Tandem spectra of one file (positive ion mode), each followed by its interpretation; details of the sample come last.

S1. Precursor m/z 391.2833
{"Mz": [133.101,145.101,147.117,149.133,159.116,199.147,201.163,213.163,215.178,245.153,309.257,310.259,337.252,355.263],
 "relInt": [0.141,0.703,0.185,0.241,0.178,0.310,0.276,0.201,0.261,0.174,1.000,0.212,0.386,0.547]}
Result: Neutral formula C24H38O4 ([M+H]+); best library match 12-Ketolithocholic acid, SMILES C1(=O)CC2C(CCC3CC(O)CCC32C)C2CCC(C(C)CCC(=O)O)C12C. RT 7.9 min.
Peaks:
- 133.101 C10H13+
- 145.101 C11H13+
- 147.117 C11H15+
- 149.133 C11H17+
- 159.116 C12H15+
- 199.147 C15H19+ (loss of C9H20O4)
- 201.163 C15H21+ (loss of C9H18O4)
- 213.163 C16H21+ (loss of C8H18O4)
- 215.178 C16H23+ (loss of C8H16O4)
- 245.153 C16H21O2+ (loss of C8H18O2)
- 309.257 C23H33+ (loss of CH6O4)
- 337.252 C24H33O+ (loss of 3 H2O)
- 355.263 C24H35O2+ (loss of 2 H2O)

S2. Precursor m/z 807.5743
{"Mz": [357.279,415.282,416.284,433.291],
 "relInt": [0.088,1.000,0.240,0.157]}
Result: The ion is C48H80NaO8+. RT 8.4 min.
Peaks:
- 357.279 C24H37O2+

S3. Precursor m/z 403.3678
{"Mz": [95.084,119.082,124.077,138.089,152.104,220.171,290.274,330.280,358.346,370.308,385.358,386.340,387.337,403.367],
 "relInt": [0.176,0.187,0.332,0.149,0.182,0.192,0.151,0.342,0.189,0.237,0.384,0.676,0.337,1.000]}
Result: The ion is best explained as C26H47N2O+. RT 8.7 min.
Peaks:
- 95.084 C7H11+
- 138.089 C8H12NO+
- 152.104 C9H14NO+
- 330.280 C22H36NO+ (loss of C4H11N)
- 358.346 C25H44N+ (loss of CH3NO)
- 385.358 C26H45N2+ (loss of H2O)
- 386.340 C26H44NO+ (loss of NH3)
- 387.337 C25H43N2O+ (loss of CH4)
- 403.367 precursor

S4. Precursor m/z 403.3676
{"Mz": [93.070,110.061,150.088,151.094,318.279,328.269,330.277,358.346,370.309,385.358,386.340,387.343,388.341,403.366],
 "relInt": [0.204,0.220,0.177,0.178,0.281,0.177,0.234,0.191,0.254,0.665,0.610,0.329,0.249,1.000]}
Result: Precursor ion composition C26H47N2O+; no structure assigned. RT 8.8 min.
Peaks:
- 93.070 C7H9+
- 318.279 C21H36NO+ (loss of C5H11N)
- 330.277 C22H36NO+ (loss of C4H11N)
- 358.346 C25H44N+ (loss of CH3NO)
- 385.358 C26H45N2+ (loss of H2O)
- 386.340 C26H44NO+ (loss of NH3)
- 403.366 precursor

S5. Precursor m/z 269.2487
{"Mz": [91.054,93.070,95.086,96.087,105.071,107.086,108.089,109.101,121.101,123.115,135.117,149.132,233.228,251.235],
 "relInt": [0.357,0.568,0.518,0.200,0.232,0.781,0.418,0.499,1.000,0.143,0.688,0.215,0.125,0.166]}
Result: The ion is C17H33O2+. RT 9.1 min.
Peaks:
- 91.054 C7H7+ (loss of C10H26O2)
- 93.070 C7H9+ (loss of C10H24O2)
- 95.086 C7H11+ (loss of C10H22O2)
- 105.071 C8H9+ (loss of C9H24O2)
- 107.086 C8H11+ (loss of C9H22O2)
- 109.101 C8H13+ (loss of C9H20O2)
- 121.101 C9H13+ (loss of C8H20O2)
- 123.115 C9H15+ (loss of C8H18O2)
- 135.117 C10H15+ (loss of C7H18O2)
- 233.228 C17H29+ (loss of 2 H2O)
- 251.235 C17H31O+ (loss of H2O)

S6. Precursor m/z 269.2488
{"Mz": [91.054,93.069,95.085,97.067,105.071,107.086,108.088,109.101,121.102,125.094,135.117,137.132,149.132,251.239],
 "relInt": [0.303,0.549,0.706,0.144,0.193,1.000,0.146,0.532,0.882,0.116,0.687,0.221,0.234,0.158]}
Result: The ion is C17H33O2+. RT 9.1 min.
Peaks:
- 91.054 C7H7+ (loss of C10H26O2)
- 93.069 C7H9+ (loss of C10H24O2)
- 95.085 C7H11+ (loss of C10H22O2)
- 105.071 C8H9+ (loss of C9H24O2)
- 107.086 C8H11+ (loss of C9H22O2)
- 109.101 C8H13+ (loss of C9H20O2)
- 121.102 C9H13+ (loss of C8H20O2)
- 125.094 C8H13O+ (loss of C9H20O)
- 135.117 C10H15+ (loss of C7H18O2)
- 137.132 C10H17+ (loss of C7H16O2)

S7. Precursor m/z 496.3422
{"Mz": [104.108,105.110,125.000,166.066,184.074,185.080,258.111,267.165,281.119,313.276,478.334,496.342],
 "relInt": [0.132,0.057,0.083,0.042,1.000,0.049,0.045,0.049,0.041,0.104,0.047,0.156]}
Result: The ion is C24H51NO7P+. RT 9.2 min.
Peaks:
- 104.108 C5H14NO+
- 125.000 C2H6O4P+
- 166.066 C12H8N+
- 496.342 precursor

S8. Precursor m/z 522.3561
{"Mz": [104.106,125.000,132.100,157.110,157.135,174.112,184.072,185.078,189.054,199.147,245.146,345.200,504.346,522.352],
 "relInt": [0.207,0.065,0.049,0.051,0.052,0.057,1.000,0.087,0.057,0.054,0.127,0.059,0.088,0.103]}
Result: LPC 18:1, C26H52NO7P, [M+H]+; lysophosphatidylcholine by its class-specific fragments. RT 9.5 min.
Peaks:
- 104.106 C5H14NO+
- 125.000 C2H6O4P+
- 132.100 C6H14NO2+
- 174.112 C8H16NO3+
- 184.072 C5H15NO4P+
- 189.054 C11H9O3+
- 199.147 C15H19+
- 345.200 C14H34O7P+ (loss of C12H19N)
- 504.346 C26H51NO6P+ (loss of H2O)
- 522.352 precursor

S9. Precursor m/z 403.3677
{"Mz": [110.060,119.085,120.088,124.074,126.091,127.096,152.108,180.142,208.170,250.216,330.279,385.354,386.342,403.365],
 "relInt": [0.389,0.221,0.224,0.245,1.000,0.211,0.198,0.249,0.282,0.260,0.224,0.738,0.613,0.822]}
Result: Best ion formula, uncertain: C26H47N2O+. RT 9.6 min.
Structure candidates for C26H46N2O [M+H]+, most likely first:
- Cyclovirobuxine D, CNC(C)C1C(O)CC2(C)C3CCC4C(C)(C)C(NC)CCC45CC35CCC12C: 0.22
- not listed: 0.78
Peaks:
- 110.060 C6H8NO+
- 119.085 C9H11+
- 124.074 C7H10NO+
- 126.091 C7H12NO+
- 152.108 C9H14NO+
- 208.170 C13H22NO+ (loss of C13H25N)
- 250.216 C16H28NO+ (loss of C10H19N)
- 330.279 C22H36NO+ (loss of C4H11N)
- 385.354 C26H45N2+ (loss of H2O)
- 386.342 C26H44NO+ (loss of NH3)
- 403.365 precursor

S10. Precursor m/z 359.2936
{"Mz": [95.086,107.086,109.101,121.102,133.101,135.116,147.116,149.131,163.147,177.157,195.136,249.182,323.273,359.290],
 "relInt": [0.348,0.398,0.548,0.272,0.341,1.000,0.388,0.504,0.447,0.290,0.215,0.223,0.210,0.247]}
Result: The ion is C24H39O2+. RT 9.8 min.
Peaks:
- 95.086 C7H11+
- 107.086 C8H11+
- 109.101 C8H13+
- 121.102 C9H13+
- 133.101 C10H13+
- 135.116 C10H15+
- 147.116 C11H15+
- 149.131 C11H17+
- 163.147 C12H19+ (loss of C12H20O2)
- 195.136 C12H19O2+ (loss of C12H20)
- 249.182 C16H25O2+ (loss of C8H14)
- 323.273 C24H35+ (loss of 2 H2O)
- 359.290 precursor

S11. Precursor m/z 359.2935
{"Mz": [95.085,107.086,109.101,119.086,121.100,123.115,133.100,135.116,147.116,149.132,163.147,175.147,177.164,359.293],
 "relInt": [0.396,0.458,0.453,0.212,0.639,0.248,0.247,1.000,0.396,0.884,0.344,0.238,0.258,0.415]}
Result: Neutral formula C24H40O3 ([M+H-H2O]+); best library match Lithocholic acid, SMILES OC(=O)CCC(C)C1CCC2C3CCC4CC(O)CCC4(C)C3CCC12C. RT 10.0 min.
Peaks:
- 95.085 C7H11+
- 107.086 C8H11+
- 109.101 C8H13+
- 119.086 C9H11+
- 121.100 C9H13+
- 123.115 C9H15+
- 133.100 C10H13+
- 135.116 C10H15+
- 147.116 C11H15+
- 149.132 C11H17+
- 163.147 C12H19+ (loss of C12H20O2)
- 175.147 C13H19+ (loss of C11H20O2)
- 177.164 C13H21+ (loss of C11H18O2)
- 359.293 precursor

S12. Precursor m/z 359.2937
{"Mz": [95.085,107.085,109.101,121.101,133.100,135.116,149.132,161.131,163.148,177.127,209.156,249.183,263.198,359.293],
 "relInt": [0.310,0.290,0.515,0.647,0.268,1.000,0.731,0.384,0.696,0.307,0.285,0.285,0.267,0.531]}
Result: Neutral formula C24H40O3 ([M+H-H2O]+); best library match Lithocholic acid, SMILES CC(CCC(=O)O)C1CCC2C3CCC4CC(O)CCC4(C)C3CCC12C. RT 10.0 min.
Peaks:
- 95.085 C7H11+
- 107.085 C8H11+
- 109.101 C8H13+
- 121.101 C9H13+
- 133.100 C10H13+
- 135.116 C10H15+
- 149.132 C11H17+
- 161.131 C12H17+ (loss of C12H22O2)
- 163.148 C12H19+ (loss of C12H20O2)
- 177.127 C12H17O+ (loss of C12H22O)
- 249.183 C16H25O2+ (loss of C8H14)
- 263.198 C17H27O2+ (loss of C7H12)
- 359.293 precursor

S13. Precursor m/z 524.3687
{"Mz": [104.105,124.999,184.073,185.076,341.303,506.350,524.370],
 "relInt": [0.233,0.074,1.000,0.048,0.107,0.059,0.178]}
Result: LPC 18:0, C26H54NO7P, [M+H]+; lysophosphatidylcholine by its class-specific fragments. RT 10.2 min.
Peaks:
- 104.105 C5H14NO+
- 124.999 C2H6O4P+
- 184.073 C5H15NO4P+
- 341.303 C21H41O3+ (loss of C5H14NO4P)
- 524.370 precursor

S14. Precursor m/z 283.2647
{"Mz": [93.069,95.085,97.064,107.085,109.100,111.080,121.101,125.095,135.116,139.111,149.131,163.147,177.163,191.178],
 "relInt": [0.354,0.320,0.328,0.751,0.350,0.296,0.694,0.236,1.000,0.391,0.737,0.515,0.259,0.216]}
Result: The ion is C18H35O2+. This ion alone may not settle the call. RT 10.3 min.
Peaks:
- 93.069 C7H9+ (loss of C11H26O2)
- 95.085 C7H11+ (loss of C11H24O2)
- 97.064 C6H9O+ (loss of C12H26O)
- 107.085 C8H11+ (loss of C10H24O2)
- 109.100 C8H13+ (loss of C10H22O2)
- 111.080 C7H11O+ (loss of C11H24O)
- 121.101 C9H13+ (loss of C9H22O2)
- 125.095 C8H13O+ (loss of C10H22O)
- 135.116 C10H15+ (loss of C8H20O2)
- 139.111 C9H15O+ (loss of C9H20O)
- 149.131 C11H17+ (loss of C7H18O2)

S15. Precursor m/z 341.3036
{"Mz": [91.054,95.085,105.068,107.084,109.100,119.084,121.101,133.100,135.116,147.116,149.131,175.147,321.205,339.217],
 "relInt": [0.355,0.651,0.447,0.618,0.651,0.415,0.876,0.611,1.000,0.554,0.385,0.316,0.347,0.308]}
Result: The ion is C21H41O3+. RT 10.6 min.
Peaks:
- 91.054 C7H7+
- 95.085 C7H11+
- 105.068 C8H9+
- 107.084 C8H11+
- 109.100 C8H13+
- 119.084 C9H11+
- 121.101 C9H13+
- 133.100 C10H13+
- 135.116 C10H15+
- 147.116 C11H15+ (loss of C10H26O3)
- 149.131 C11H17+ (loss of C10H24O3)
- 175.147 C13H19+ (loss of C8H22O3)

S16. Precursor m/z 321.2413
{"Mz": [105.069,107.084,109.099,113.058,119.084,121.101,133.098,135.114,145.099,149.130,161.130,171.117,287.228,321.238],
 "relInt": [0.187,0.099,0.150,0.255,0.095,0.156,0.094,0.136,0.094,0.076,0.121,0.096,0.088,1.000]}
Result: The ion is C20H33O3+. RT 10.7 min.
Peaks:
- 105.069 C8H9+
- 107.084 C8H11+
- 109.099 C8H13+
- 113.058 C6H9O2+
- 119.084 C9H11+
- 121.101 C9H13+
- 145.099 C11H13+ (loss of C9H20O3)
- 149.130 C11H17+ (loss of C9H16O3)
- 161.130 C12H17+ (loss of C8H16O3)
- 171.117 C13H15+ (loss of C7H18O3)
- 321.238 precursor

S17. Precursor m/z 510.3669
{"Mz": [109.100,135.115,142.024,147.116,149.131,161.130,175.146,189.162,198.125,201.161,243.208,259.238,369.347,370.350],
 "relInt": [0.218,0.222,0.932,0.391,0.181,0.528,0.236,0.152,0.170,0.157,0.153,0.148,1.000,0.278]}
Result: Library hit: CC12CCC3C(CC=C4CC(OP(=O)(O)OCCN)CCC43C)C1CCC2C(C)CCCC(C)C; C29H52NO4P; [M+H]+. RT 11.0 min.
Peaks:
- 109.100 C8H13+
- 135.115 C10H15+
- 142.024 C2H9NO4P+
- 147.116 C11H15+
- 149.131 C11H17+
- 161.130 C12H17+
- 175.146 C13H19+
- 189.162 C14H21+
- 201.161 C15H21+
- 243.208 C18H27+
- 259.238 C19H31+
- 369.347 C27H45+ (loss of C2H8NO4P)

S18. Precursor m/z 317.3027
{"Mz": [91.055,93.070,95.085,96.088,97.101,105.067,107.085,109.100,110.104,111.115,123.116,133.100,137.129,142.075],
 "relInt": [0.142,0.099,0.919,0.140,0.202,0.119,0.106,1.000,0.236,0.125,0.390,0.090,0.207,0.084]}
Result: C19H41O3+; most likely C19H40O3 as [M+H]+. No structure assigned. RT 11.1 min.
Peaks:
- 93.070 C7H9+
- 95.085 C7H11+
- 97.101 C7H13+
- 107.085 C8H11+
- 109.100 C8H13+
- 111.115 C8H15+
- 123.116 C9H15+ (loss of C10H26O3)

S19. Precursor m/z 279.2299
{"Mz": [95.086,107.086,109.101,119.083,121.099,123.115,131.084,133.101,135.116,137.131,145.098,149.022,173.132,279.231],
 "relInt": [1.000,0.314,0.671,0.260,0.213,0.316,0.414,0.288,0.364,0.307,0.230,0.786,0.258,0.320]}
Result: The ion is C18H31O2+. RT 11.2 min.
Peaks:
- 95.086 C7H11+ (loss of C11H20O2)
- 107.086 C8H11+ (loss of C10H20O2)
- 109.101 C8H13+ (loss of C10H18O2)
- 119.083 C9H11+ (loss of C9H20O2)
- 121.099 C9H13+ (loss of C9H18O2)
- 123.115 C9H15+ (loss of C9H16O2)
- 131.084 C10H11+ (loss of C8H20O2)
- 133.101 C10H13+ (loss of C8H18O2)
- 135.116 C10H15+ (loss of C8H16O2)
- 137.131 C10H17+ (loss of C8H14O2)
- 279.231 precursor

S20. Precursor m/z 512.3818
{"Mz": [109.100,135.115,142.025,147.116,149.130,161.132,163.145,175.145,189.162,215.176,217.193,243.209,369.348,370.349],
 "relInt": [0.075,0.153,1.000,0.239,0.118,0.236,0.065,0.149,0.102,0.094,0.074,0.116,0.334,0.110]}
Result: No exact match. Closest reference: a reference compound, CC(C)CCCC(C)C1CCC2C3CC=C4CC(OP(=O)(O)OCCN)CCC4(C)C3CCC12C ([M+H]+ 510.3707), shifted by +2.0157 (+H2). Formula C29H54NO4P, [M+H]+. The scaffold is a hypothesis. RT 11.3 min.
Peaks:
- 109.100 C8H13+
- 135.115 C10H15+
- 142.025 C2H9NO4P+
- 147.116 C11H15+
- 149.130 C11H17+
- 161.132 C12H17+
- 189.162 C14H21+
- 215.176 C16H23+
- 217.193 C16H25+
- 243.209 C18H27+
- 369.348 C27H45+ (loss of C2H10NO4P)

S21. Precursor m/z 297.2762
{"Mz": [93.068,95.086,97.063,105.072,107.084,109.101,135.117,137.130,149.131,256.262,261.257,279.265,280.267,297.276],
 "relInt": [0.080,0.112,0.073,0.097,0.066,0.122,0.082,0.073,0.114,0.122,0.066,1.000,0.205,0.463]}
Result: Best ion formula, uncertain: C19H37O2+. RT 11.4 min.
Peaks:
- 93.068 C7H9+
- 95.086 C7H11+
- 97.063 C6H9O+
- 107.084 C8H11+ (loss of C11H26O2)
- 109.101 C8H13+ (loss of C11H24O2)
- 135.117 C10H15+ (loss of C9H22O2)
- 149.131 C11H17+ (loss of C8H20O2)
- 261.257 C19H33+ (loss of 2 H2O)
- 279.265 C19H35O+ (loss of H2O)
- 297.276 precursor

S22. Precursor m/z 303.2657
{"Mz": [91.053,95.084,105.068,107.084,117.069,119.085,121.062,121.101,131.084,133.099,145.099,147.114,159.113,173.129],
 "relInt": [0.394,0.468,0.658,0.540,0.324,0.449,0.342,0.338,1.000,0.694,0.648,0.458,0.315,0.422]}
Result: The ion is C21H35O+. RT 11.9 min.
Peaks:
- 91.053 C7H7+
- 95.084 C7H11+
- 105.068 C8H9+ (loss of C13H26O)
- 107.084 C8H11+ (loss of C13H24O)
- 117.069 C9H9+ (loss of C12H26O)
- 119.085 C9H11+ (loss of C12H24O)
- 121.101 C9H13+ (loss of C12H22O)
- 131.084 C10H11+ (loss of C11H24O)
- 133.099 C10H13+ (loss of C11H22O)
- 145.099 C11H13+ (loss of C10H22O)
- 147.114 C11H15+ (loss of C10H20O)

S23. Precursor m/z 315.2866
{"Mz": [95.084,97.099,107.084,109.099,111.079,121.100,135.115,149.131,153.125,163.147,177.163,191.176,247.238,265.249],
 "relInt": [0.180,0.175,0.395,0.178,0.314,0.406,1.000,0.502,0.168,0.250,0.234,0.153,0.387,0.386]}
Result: C19H39O3+; most likely C19H38O3 as [M+H]+. No structure assigned. RT 12.0 min.
Peaks:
- 95.084 C7H11+
- 97.099 C7H13+
- 107.084 C8H11+
- 111.079 C7H11O+
- 121.100 C9H13+ (loss of C10H26O3)
- 135.115 C10H15+ (loss of C9H24O3)
- 149.131 C11H17+ (loss of C8H22O3)
- 153.125 C10H17O+ (loss of C9H22O2)
- 163.147 C12H19+ (loss of C7H20O3)
- 247.238 C18H31+ (loss of CH8O3)
- 265.249 C18H33O+ (loss of CH6O2)

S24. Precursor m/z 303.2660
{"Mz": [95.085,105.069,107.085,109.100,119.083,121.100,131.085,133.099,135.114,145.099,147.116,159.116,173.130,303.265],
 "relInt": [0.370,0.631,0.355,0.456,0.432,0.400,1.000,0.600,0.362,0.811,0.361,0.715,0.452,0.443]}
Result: The ion is C21H35O+. RT 12.0 min.
Peaks:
- 95.085 C7H11+
- 105.069 C8H9+ (loss of C13H26O)
- 107.085 C8H11+ (loss of C13H24O)
- 109.100 C8H13+ (loss of C13H22O)
- 119.083 C9H11+ (loss of C12H24O)
- 121.100 C9H13+ (loss of C12H22O)
- 131.085 C10H11+ (loss of C11H24O)
- 133.099 C10H13+ (loss of C11H22O)
- 135.114 C10H15+ (loss of C11H20O)
- 145.099 C11H13+ (loss of C10H22O)
- 147.116 C11H15+ (loss of C10H20O)
- 159.116 C12H15+ (loss of C9H20O)
- 173.130 C13H17+ (loss of C8H18O)
- 303.265 precursor

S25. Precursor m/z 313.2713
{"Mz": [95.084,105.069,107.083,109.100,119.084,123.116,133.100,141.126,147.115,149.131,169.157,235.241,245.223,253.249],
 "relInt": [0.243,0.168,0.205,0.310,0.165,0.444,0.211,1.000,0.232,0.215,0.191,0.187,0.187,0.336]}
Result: C19H37O3+; most likely C19H36O3 as [M+H]+. No structure assigned. Likely class: Fatty Acyls. RT 12.3 min.
Peaks:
- 95.084 C7H11+
- 105.069 C8H9+
- 107.083 C8H11+
- 109.100 C8H13+
- 119.084 C9H11+ (loss of C10H26O3)
- 123.116 C9H15+ (loss of C10H22O3)
- 133.100 C10H13+ (loss of C9H24O3)
- 141.126 C9H17O+ (loss of C10H20O2)
- 147.115 C11H15+ (loss of C8H22O3)
- 149.131 C11H17+ (loss of C8H20O3)
- 169.157 C11H21O+ (loss of C8H16O2)
- 235.241 C17H31+ (loss of C2H6O3)
- 245.223 C18H29+ (loss of CH8O3)
- 253.249 C17H33O+ (loss of C2H4O2)

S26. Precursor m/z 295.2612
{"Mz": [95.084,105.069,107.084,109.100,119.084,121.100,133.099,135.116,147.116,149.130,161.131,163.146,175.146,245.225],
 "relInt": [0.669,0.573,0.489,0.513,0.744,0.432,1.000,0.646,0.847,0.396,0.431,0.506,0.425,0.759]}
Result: The ion is C19H35O2+. RT 13.2 min.
Peaks:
- 95.084 C7H11+
- 105.069 C8H9+ (loss of C11H26O2)
- 107.084 C8H11+ (loss of C11H24O2)
- 109.100 C8H13+ (loss of C11H22O2)
- 119.084 C9H11+ (loss of C10H24O2)
- 121.100 C9H13+ (loss of C10H22O2)
- 133.099 C10H13+ (loss of C9H22O2)
- 135.116 C10H15+ (loss of C9H20O2)
- 147.116 C11H15+ (loss of C8H20O2)
- 149.130 C11H17+ (loss of C8H18O2)
- 161.131 C12H17+ (loss of C7H18O2)
- 163.146 C12H19+ (loss of C7H16O2)
- 245.225 C18H29+ (loss of CH6O2)

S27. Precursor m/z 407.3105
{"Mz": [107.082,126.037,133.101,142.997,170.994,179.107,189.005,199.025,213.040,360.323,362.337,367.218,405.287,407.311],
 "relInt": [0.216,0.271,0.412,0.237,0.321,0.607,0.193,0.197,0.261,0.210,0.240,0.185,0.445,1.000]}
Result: No confident match or formula. RT 13.3 min.

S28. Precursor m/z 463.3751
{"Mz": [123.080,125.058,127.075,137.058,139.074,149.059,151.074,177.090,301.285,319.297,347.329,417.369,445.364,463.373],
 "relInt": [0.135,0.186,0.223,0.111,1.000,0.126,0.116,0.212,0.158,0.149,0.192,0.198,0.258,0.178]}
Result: Formula only (level 4): ion C29H51O4+; adduct uncertain. RT 13.6 min.
Peaks:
- 123.080 C8H11O+
- 125.058 C7H9O2+
- 127.075 C7H11O2+
- 137.058 C8H9O2+
- 139.074 C8H11O2+
- 149.059 C9H9O2+
- 151.074 C9H11O2+
- 177.090 C11H13O2+
- 301.285 C22H37+ (loss of C7H14O4)
- 319.297 C22H39O+ (loss of C7H12O3)
- 347.329 C24H43O+ (loss of C5H8O3)
- 417.369 C28H49O2+ (loss of CH2O2)
- 445.364 C29H49O3+ (loss of H2O)
- 463.373 precursor

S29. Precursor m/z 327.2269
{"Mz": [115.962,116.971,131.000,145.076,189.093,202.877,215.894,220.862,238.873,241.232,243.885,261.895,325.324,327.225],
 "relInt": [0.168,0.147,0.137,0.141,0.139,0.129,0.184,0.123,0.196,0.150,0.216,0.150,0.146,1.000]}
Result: No confident match or formula. RT 14.0 min.

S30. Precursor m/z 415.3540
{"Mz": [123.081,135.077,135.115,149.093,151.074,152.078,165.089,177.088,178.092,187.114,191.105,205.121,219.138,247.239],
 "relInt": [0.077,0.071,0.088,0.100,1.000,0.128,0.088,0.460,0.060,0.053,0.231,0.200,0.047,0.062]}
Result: The ion is C28H47O2+. RT 14.0 min.
Structure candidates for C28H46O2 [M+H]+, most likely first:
- CC(C)=CCCC(C)CCCC(C)CCCC1(C)CCc2cc(O)c(C)c(C)c2O1: 0.15
- CC(C)=CCCC(C)CCCC(C)CCCC1(C)CCc2c(C)c(O)cc(C)c2O1: 0.07
- not listed: 0.78
Peaks:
- 123.081 C8H11O+
- 135.115 C10H15+
- 151.074 C9H11O2+
- 165.089 C10H13O2+
- 177.088 C11H13O2+
- 191.105 C12H15O2+
- 205.121 C13H17O2+
- 219.138 C14H19O2+ (loss of C14H28)
- 247.239 C18H31+ (loss of C10H16O2)

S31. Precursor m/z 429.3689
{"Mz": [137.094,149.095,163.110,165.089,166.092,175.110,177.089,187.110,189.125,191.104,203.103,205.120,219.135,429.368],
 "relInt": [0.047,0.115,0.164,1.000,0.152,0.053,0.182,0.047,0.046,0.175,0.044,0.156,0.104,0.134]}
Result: The ion is C29H49O2+. RT 14.3 min.
Structure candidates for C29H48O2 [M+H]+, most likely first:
- Cc1c(C)c2c(c(C)c1O)CCC(C)(C=CCC(C)CCCC(C)CCCC(C)C)O2: 0.26
- not listed: 0.74
Peaks:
- 137.094 C9H13O+
- 149.095 C10H13O+
- 163.110 C11H15O+
- 165.089 C10H13O2+
- 175.110 C12H15O+
- 177.089 C11H13O2+
- 187.110 C13H15O+
- 189.125 C13H17O+
- 191.104 C12H15O2+
- 203.103 C13H15O2+
- 205.120 C13H17O2+
- 219.135 C14H19O2+
- 429.368 precursor

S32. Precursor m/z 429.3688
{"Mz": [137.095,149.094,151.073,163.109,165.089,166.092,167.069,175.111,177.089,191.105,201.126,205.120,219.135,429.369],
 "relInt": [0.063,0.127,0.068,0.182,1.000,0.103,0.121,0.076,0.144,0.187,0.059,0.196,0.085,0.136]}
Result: The ion is C29H49O2+. Likely class: Prenol lipids. RT 14.4 min.
Structure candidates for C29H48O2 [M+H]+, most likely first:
- Cc1c(C)c2c(c(C)c1O)CCC(C)(C=CCC(C)CCCC(C)CCCC(C)C)O2: 0.26
- not listed: 0.74
Peaks:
- 137.095 C9H13O+
- 149.094 C10H13O+
- 151.073 C9H11O2+
- 163.109 C11H15O+
- 165.089 C10H13O2+
- 175.111 C12H15O+
- 177.089 C11H13O2+
- 191.105 C12H15O2+
- 201.126 C14H17O+
- 205.120 C13H17O2+
- 219.135 C14H19O2+
- 429.369 precursor

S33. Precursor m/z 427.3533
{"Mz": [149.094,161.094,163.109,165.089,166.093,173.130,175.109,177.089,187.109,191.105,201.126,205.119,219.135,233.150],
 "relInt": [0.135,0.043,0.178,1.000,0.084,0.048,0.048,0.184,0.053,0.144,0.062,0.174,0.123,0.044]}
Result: The ion is C29H47O2+. RT 14.5 min.
Structure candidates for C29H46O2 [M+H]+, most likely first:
- CC(C)=CCCC(C)=CCCC(C)CCCC1(C)CCc2c(C)c(O)c(C)c(C)c2O1: 0.29
- not listed: 0.71
Peaks:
- 149.094 C10H13O+
- 161.094 C11H13O+
- 163.109 C11H15O+
- 165.089 C10H13O2+
- 173.130 C13H17+
- 175.109 C12H15O+
- 177.089 C11H13O2+
- 187.109 C13H15O+
- 191.105 C12H15O2+
- 201.126 C14H17O+
- 205.119 C13H17O2+
- 219.135 C14H19O2+

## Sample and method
Organism: Homo sapiens
Mass spectrometer: maXis
Study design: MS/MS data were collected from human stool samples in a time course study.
Material: stool
Method: maXis instrument, MS/MS
Dataset: Human Stool Study from Human Stool
